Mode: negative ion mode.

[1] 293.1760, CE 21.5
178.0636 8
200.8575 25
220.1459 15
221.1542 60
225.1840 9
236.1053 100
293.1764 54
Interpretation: Ion C17H25O4-, likely [M-H]- of C17H26O4; structure open. (p = 0.97). tR 0.7 min.
Peaks: 221.1542: C14H21O2- loss of C3H4O2; 236.1053: C13H16O4-•; 293.1764: precursor
Possible structures for C17H26O4 [M-H]- (probability): CC(C)(C)C1=CC(O)(CCC(=O)O)C=C(C(C)(C)C)C1=O (0.36); CCOC(=O)C1=CC(O)(C(C)(C)C)C(=O)C(C(C)(C)C)=C1 (0.04); (3,5-ditert-butyl-4-hydroxyphenyl) 3-hydroxypropanoate, CC(C)(C)c1cc(OC(=O)CCO)cc(C(C)(C)C)c1O (0.04); other (0.56)

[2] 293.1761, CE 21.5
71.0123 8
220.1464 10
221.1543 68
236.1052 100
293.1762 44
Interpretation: Ion formula C17H25O4-; adduct and structure open. (p = 1.00). tR 1.1 min.
Peaks: 221.1543: C14H21O2- loss of C3H4O2; 236.1052: C13H16O4-•; 293.1762: precursor

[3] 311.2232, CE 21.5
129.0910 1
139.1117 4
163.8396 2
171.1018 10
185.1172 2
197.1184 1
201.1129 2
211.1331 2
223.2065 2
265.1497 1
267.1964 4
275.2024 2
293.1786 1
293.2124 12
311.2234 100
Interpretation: Ion C18H31O4-, likely [M-H]- of C18H32O4; structure open. (p = 0.98). tR 1.2 min.
Peaks: 171.1018: C9H15O3- loss of C9H16O; 197.1184: C11H17O3- loss of C7H14O; 201.1129: C10H17O4- loss of C8H14; 211.1331: C12H19O3- loss of C6H12O; 223.2065: C15H27O- loss of C3H4O3; 267.1964: C16H27O3- loss of C2H4O; 275.2024: C18H27O2- loss of 2 H2O; 293.2124: C18H29O3- loss of H2O; 311.2234: precursor

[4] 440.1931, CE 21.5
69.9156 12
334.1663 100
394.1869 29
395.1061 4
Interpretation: Ion formula C21H30NO9-; adduct and structure open. (p = 1.00). tR 1.2 min.
Peaks: 334.1663: C18H24NO5- loss of C3H6O4; 394.1869: C20H28NO7- loss of CH2O2

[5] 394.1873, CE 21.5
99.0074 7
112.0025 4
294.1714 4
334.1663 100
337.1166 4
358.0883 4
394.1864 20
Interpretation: Tentative composition C20H28NO7-. (p = 0.78). tR 1.2 min.
Peaks: 334.1663: C18H24NO5- loss of C2H4O2; 394.1864: precursor

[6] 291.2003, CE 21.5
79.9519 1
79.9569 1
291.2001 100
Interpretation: Ion C15H31O3S-, likely [M-H]- of C15H32O3S; structure open. Class: Organic sulfonic acids and derivatives. (p = 0.97). tR 1.3 min.
Possible structures for C15H32O3S [M-H]- (probability): pentadecane-1-sulfonic acid, CCCCCCCCCCCCCCCS(=O)(=O)O (0.26); pentadecane-4-sulfonic acid, CCCCCCCCCCCC(CCC)S(=O)(=O)O (0.03); other (0.71)

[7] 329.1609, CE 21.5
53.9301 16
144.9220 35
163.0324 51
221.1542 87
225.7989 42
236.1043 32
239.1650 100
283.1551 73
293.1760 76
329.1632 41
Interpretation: Ion formula C16H25O7-; adduct and structure open. (p = 1.00). tR 1.3 min.
Peaks: 221.1542: C14H21O2- loss of C2H4O5; 239.1650: C14H23O3- loss of C2H2O4; 283.1551: C15H23O5- loss of CH2O2; 329.1632: precursor

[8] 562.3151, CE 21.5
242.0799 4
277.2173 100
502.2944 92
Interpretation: Fragments are those of a lysophosphatidylcholine. Mass fits LPC 18:3, C26H48NO7P, as [M+HCOO]-. tR 1.3 min.
Peaks: 242.0799: C7H17NO6P-; 277.2173: C18H29O2-; 502.2944: C25H45NO7P- loss of C2H4O2

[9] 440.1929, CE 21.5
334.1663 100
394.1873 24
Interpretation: Ion formula C21H30NO9-; adduct and structure open. (p = 1.00). tR 1.4 min.
Peaks: 334.1663: C18H24NO5- loss of C3H6O4; 394.1873: C20H28NO7- loss of CH2O2

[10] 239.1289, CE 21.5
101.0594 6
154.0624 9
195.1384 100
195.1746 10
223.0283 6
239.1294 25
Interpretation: Ion C13H19O4-, likely [M-H]- of C13H20O4; structure open. (p = 0.96). tR 1.5 min.
Peaks: 195.1384: C12H19O2- loss of CO2; 239.1294: precursor
Possible structures for C13H20O4 [M-H]- (probability): CC(C)CC(=O)C1=C(O)C(CC(C)C)OC1=O (0.07); CC(C)(C)C(=O)C1(O)OC(=O)C=C1C(C)(C)C (in silico) (0.07); other (0.86)

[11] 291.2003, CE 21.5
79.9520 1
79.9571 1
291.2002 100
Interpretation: Ion C15H31O3S-, likely [M-H]- of C15H32O3S; structure open. Class: Organic sulfonic acids and derivatives. (p = 0.97). tR 1.5 min.
Possible structures for C15H32O3S [M-H]- (probability): pentadecane-1-sulfonic acid, CCCCCCCCCCCCCCCS(=O)(=O)O (0.26); pentadecane-4-sulfonic acid, CCCCCCCCCCCC(CCC)S(=O)(=O)O (0.03); other (0.71)

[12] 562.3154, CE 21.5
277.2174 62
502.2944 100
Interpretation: LPC 18:3, C26H48NO7P, [M+HCOO]-; lysophosphatidylcholine by its class-specific fragments. tR 1.5 min.
Peaks: 277.2174: C18H29O2-; 502.2944: C25H45NO7P- loss of C2H4O2

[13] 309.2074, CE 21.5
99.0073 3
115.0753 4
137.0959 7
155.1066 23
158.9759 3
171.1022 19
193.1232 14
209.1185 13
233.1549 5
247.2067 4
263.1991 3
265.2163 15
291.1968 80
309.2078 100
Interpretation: Ion C18H29O4-, likely [M-H]- of C18H30O4; structure open. Class: Fatty Acyls. (p = 0.99). tR 1.5 min.
Peaks: 171.1022: C9H15O3- loss of C9H14O; 193.1232: C12H17O2- loss of C6H12O2; 209.1185: C12H17O3- loss of C6H12O; 233.1549: C15H21O2- loss of C3H8O2; 247.2067: C17H27O- loss of CH2O3; 291.1968: C18H27O3- loss of H2O; 309.2078: precursor

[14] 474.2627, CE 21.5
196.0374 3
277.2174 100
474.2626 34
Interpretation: [M-H]- of LPE 18:3, C23H42NO7P. (p = 0.91). tR 1.7 min.
Peaks: 277.2174: C18H29O2- loss of C5H12NO5P; 474.2626: precursor

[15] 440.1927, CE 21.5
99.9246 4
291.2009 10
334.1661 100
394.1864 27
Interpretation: Tentative composition C21H30NO9-. (p = 0.63). tR 1.8 min.
Peaks: 334.1661: C18H24NO5- loss of C3H6O4; 394.1864: C20H28NO7- loss of CH2O2

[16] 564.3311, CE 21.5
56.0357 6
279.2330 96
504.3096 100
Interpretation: Ion C27H51NO9P-, likely [M+HCOO]- of C26H50NO7P; structure open. Class: Glycerophospholipids. (p = 0.99). tR 1.8 min.
Peaks: 279.2330: C18H31O2-; 504.3096: C25H47NO7P- loss of C2H4O2

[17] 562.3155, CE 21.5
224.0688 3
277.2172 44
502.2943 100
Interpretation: [M+HCOO]- of LPC 18:3, C26H48NO7P (rule-based lipid annotation). Double-bond position and branching are not determined. tR 1.9 min.
Peaks: 277.2172: C18H29O2-; 502.2943: C25H45NO7P- loss of C2H4O2

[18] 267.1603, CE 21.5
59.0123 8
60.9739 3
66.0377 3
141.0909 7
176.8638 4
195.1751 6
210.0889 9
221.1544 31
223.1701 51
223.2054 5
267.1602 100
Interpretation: Ion formula C15H23O4-; adduct and structure open. (p = 1.00). tR 1.9 min.
Peaks: 195.1751: C13H23O- loss of C2O3; 210.0889: C11H14O4-•; 221.1544: C14H21O2- loss of CH2O2; 223.1701: C14H23O2- loss of CO2; 267.1602: precursor

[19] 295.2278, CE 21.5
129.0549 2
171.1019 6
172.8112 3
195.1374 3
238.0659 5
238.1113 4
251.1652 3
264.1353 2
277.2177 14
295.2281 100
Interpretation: Ion formula C18H31O3-; adduct and structure open. Class: Fatty Acyls. (p = 1.00). tR 2.0 min.
Peaks: 129.0549: C6H9O3- loss of C12H22; 171.1019: C9H15O3- loss of C9H16; 251.1652: C15H23O3- loss of C3H8; 277.2177: C18H29O2- loss of H2O; 295.2281: precursor

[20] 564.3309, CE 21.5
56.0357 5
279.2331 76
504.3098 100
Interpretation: Fragments are those of a lysophosphatidylcholine. Mass fits LPC 18:2, C26H50NO7P, as [M+HCOO]-. tR 2.0 min.
Peaks: 279.2331: C18H31O2-; 504.3098: C25H47NO7P- loss of C2H4O2

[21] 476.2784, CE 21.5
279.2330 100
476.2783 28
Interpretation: Ion C23H43NO7P-, likely [M-H]- of C23H44NO7P; structure open. Class: Glycerophospholipids. (p = 1.00). tR 2.1 min.
Peaks: 279.2330: C18H31O2- loss of C5H12NO5P; 476.2783: precursor

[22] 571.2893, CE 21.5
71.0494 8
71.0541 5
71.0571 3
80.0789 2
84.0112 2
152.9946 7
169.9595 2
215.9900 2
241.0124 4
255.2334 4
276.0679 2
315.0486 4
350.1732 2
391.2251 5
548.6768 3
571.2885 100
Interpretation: Lipid: LPI 16:0 (C25H49O12P, [M-H]-). Branching and the place of the chain on the backbone are not determined. tR 2.1 min.
Peaks: 71.0494: C4H7O-; 241.0124: C6H10O8P-; 255.2334: C16H31O2-; 315.0486: C9H16O10P-; 391.2251: C19H36O6P- loss of C6H12O6; 571.2885: precursor

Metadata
Sample origin: Solanum lycopersicum
Mass spectrometer: Thermo Q Exactive Plus Orbitrap
Study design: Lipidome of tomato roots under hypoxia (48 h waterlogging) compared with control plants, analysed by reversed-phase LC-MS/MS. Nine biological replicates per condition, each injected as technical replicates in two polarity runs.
Sample: treatment: control (no waterlogging); strain: Moneymaker; method: C30 reversed phase, negative mode; material: roots; extract: isopropanol/chloroform/methanol lipid extraction
Data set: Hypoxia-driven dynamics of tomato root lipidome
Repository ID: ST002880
